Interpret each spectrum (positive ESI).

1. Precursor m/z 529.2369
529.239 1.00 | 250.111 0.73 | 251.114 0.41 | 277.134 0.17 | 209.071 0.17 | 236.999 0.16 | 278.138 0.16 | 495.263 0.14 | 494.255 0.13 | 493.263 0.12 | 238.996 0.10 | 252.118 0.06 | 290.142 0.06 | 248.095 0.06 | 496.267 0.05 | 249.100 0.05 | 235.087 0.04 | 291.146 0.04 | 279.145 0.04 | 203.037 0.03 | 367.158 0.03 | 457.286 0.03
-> No annotation. Retention time: 31.5 min.

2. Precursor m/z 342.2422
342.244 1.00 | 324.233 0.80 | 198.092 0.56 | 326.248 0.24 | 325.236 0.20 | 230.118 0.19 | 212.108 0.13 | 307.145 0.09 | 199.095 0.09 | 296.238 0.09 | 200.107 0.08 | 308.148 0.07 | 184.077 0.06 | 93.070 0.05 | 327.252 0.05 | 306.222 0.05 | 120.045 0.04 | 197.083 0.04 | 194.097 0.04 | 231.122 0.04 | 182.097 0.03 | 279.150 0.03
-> Ion C22H32NO2+, likely [M+H]+ of C22H31NO2; structure open. Confidence 0.83. Retention time: 31.6 min.
Fragment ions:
- m/z 93.070 C7H9+
- m/z 120.045 C7H6NO+
- m/z 184.077 C12H10NO+
- m/z 198.092 C13H12NO+
- m/z 200.107 C13H14NO+
- m/z 212.108 C14H14NO+
- m/z 230.118 C14H16NO2+
- m/z 296.238 C21H30N+ (CH2O2 lost)
- m/z 306.222 C22H28N+ (2 H2O lost)
- m/z 324.233 C22H30NO+ (H2O lost)
- m/z 342.244 C22H32NO2+ precursor

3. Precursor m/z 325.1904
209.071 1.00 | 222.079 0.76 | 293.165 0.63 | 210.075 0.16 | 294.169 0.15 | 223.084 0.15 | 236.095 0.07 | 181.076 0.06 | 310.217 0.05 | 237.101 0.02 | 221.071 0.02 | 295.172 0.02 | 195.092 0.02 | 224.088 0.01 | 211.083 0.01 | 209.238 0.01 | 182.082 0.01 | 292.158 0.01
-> Ion formula C20H25N2O2+; adduct and structure open. Confidence 0.99. Retention time: 30.9 min.
Fragment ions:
- m/z 181.076 C12H9N2+
- m/z 209.071 C13H9N2O+
- m/z 222.079 C14H10N2O+•
- m/z 293.165 C19H21N2O+ (CH4O lost)

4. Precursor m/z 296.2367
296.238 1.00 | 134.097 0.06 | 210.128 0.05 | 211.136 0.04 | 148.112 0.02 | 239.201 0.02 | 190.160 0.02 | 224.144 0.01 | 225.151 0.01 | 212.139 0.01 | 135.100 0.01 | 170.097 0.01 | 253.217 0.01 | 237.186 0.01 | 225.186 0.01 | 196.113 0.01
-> Ion C21H30N+, likely [M+H]+ of C21H29N; structure open. Confidence 0.91. Retention time: 31.5 min.
Fragment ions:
- m/z 134.097 C9H12N+
- m/z 148.112 C10H14N+
- m/z 170.097 C12H12N+
- m/z 190.160 C13H20N+
- m/z 196.113 C14H14N+
- m/z 210.128 C15H16N+ (C6H14 lost)
- m/z 211.136 C15H17N+•
- m/z 224.144 C16H18N+ (C5H12 lost)
- m/z 225.151 C16H19N+•
- m/z 296.238 C21H30N+ precursor

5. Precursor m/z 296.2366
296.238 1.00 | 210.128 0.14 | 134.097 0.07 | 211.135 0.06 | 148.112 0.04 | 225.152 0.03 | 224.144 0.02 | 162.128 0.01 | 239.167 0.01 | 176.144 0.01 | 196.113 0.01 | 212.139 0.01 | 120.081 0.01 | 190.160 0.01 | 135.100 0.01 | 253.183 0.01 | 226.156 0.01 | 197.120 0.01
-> Ion C21H30N+, likely [M+H]+ of C21H29N; structure open. Confidence 0.94. Retention time: 31.5 min.
Fragment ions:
- m/z 120.081 C8H10N+
- m/z 134.097 C9H12N+
- m/z 148.112 C10H14N+
- m/z 162.128 C11H16N+
- m/z 176.144 C12H18N+
- m/z 190.160 C13H20N+
- m/z 196.113 C14H14N+
- m/z 210.128 C15H16N+ (C6H14 lost)
- m/z 211.135 C15H17N+•
- m/z 224.144 C16H18N+ (C5H12 lost)
- m/z 225.152 C16H19N+•
- m/z 296.238 C21H30N+ precursor

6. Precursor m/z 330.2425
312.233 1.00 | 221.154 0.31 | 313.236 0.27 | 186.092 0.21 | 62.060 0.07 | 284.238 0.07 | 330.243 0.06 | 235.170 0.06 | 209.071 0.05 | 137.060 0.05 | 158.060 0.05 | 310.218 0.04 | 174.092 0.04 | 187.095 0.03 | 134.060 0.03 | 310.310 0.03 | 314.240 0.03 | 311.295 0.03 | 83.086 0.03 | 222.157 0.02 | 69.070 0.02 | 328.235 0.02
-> Ion formula C21H32NO2+; adduct and structure open. Confidence 0.94. Retention time: 31.1 min.
Fragment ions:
- m/z 62.060 C2H8NO+
- m/z 137.060 C8H9O2+
- m/z 158.060 C10H8NO+
- m/z 186.092 C12H12NO+
- m/z 221.154 C14H21O2+
- m/z 235.170 C15H23O2+ (C6H9N lost)
- m/z 284.238 C20H30N+ (CH2O2 lost)
- m/z 312.233 C21H30NO+ (H2O lost)
- m/z 330.243 C21H32NO2+ precursor

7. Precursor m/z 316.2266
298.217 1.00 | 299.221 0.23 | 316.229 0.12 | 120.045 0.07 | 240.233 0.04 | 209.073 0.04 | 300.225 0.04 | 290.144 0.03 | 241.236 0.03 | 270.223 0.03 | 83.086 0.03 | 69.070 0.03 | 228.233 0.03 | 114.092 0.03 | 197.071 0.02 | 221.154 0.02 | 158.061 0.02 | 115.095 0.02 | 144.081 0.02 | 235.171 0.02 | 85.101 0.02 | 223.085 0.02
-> Ion C20H30NO2+, likely [M+H]+ of C20H29NO2; structure open. Confidence 0.93. Retention time: 31.1 min.
Fragment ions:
- m/z 120.045 C7H6NO+
- m/z 298.217 C20H28NO+ (H2O lost)
- m/z 316.229 C20H30NO2+ precursor

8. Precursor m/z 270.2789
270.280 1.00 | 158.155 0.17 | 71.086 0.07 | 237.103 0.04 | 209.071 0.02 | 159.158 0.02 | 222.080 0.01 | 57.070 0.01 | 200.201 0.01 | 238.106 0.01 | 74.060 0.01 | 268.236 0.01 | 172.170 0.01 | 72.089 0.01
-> Ion C17H36NO+, likely [M+H]+ of C17H35NO; structure open. Confidence 0.92. Retention time: 31.7 min.
Chance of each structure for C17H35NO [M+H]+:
- N,N-bis(2-ethylhexyl)formamide, CCCCC(CC)CN(C=O)CC(CC)CCCC 0.14
- N,N-dioctylformamide, CCCCCCCCN(C=O)CCCCCCCC 0.06
- N-octylnonanamide, CCCCCCCCNC(=O)CCCCCCCC 0.04
- other 0.76
Fragment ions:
- m/z 57.070 C4H9+
- m/z 71.086 C5H11+
- m/z 74.060 C3H8NO+
- m/z 158.155 C9H20NO+
- m/z 200.201 C12H26NO+ (C5H10 lost)
- m/z 270.280 C17H36NO+ precursor

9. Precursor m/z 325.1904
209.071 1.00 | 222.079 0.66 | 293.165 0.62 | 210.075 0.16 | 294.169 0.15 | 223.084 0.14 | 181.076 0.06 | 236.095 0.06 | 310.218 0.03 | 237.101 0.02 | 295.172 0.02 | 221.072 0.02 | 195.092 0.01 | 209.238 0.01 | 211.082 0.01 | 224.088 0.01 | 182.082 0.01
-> Ion formula C20H25N2O2+; adduct and structure open. Confidence 0.99. Retention time: 30.9 min.
Fragment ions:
- m/z 181.076 C12H9N2+
- m/z 209.071 C13H9N2O+
- m/z 222.079 C14H10N2O+•
- m/z 293.165 C19H21N2O+ (CH4O lost)

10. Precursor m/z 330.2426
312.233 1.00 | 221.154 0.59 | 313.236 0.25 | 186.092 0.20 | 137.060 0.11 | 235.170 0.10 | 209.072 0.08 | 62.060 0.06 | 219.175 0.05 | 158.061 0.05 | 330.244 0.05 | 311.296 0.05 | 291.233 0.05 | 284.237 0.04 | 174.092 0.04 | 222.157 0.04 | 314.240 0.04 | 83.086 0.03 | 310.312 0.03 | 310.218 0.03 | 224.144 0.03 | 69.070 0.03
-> Ion formula C21H32NO2+; adduct and structure open. Confidence 0.94. Retention time: 31.2 min.
Fragment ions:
- m/z 62.060 C2H8NO+
- m/z 137.060 C8H9O2+
- m/z 158.061 C10H8NO+
- m/z 174.092 C11H12NO+
- m/z 186.092 C12H12NO+
- m/z 219.175 C15H23O+
- m/z 221.154 C14H21O2+
- m/z 235.170 C15H23O2+ (C6H9N lost)
- m/z 284.237 C20H30N+ (CH2O2 lost)
- m/z 291.233 C19H31O2+ (C2HN lost)
- m/z 312.233 C21H30NO+ (H2O lost)
- m/z 330.244 C21H32NO2+ precursor

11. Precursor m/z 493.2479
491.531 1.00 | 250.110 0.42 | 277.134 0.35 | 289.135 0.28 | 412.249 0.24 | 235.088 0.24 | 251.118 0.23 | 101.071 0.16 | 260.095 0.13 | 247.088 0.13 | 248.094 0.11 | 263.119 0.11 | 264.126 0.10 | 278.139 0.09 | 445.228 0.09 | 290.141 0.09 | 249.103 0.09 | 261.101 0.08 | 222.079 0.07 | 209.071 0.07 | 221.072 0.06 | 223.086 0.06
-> No annotation. Retention time: 31.2 min.

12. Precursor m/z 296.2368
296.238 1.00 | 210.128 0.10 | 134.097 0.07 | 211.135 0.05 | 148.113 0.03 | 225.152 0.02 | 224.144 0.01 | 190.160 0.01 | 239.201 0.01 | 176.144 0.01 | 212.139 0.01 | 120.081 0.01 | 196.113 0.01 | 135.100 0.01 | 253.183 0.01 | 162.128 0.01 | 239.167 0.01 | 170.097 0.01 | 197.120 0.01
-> Ion C21H30N+, likely [M+H]+ of C21H29N; structure open. Confidence 0.94. Retention time: 31.5 min.
Fragment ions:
- m/z 120.081 C8H10N+
- m/z 134.097 C9H12N+
- m/z 148.113 C10H14N+
- m/z 162.128 C11H16N+
- m/z 170.097 C12H12N+
- m/z 176.144 C12H18N+
- m/z 190.160 C13H20N+
- m/z 196.113 C14H14N+
- m/z 210.128 C15H16N+ (C6H14 lost)
- m/z 211.135 C15H17N+•
- m/z 224.144 C16H18N+ (C5H12 lost)
- m/z 225.152 C16H19N+•
- m/z 296.238 C21H30N+ precursor

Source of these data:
Species: Pseudomonas aurantiaca
Acquired on: maXis
Preparation in this study: Cultures grown in DMBgly, KsB, MM9 or R4 media; extracts analysed by LC-MS/MS on a maXis qTOF.
Study design: Paired omics dataset of Pseudomonas, Streptomyces and Nocardia strains grown in different media, with medium controls and blanks. Metabolites were profiled by LC-MS for molecular networking.
Strain: PB-St2
Data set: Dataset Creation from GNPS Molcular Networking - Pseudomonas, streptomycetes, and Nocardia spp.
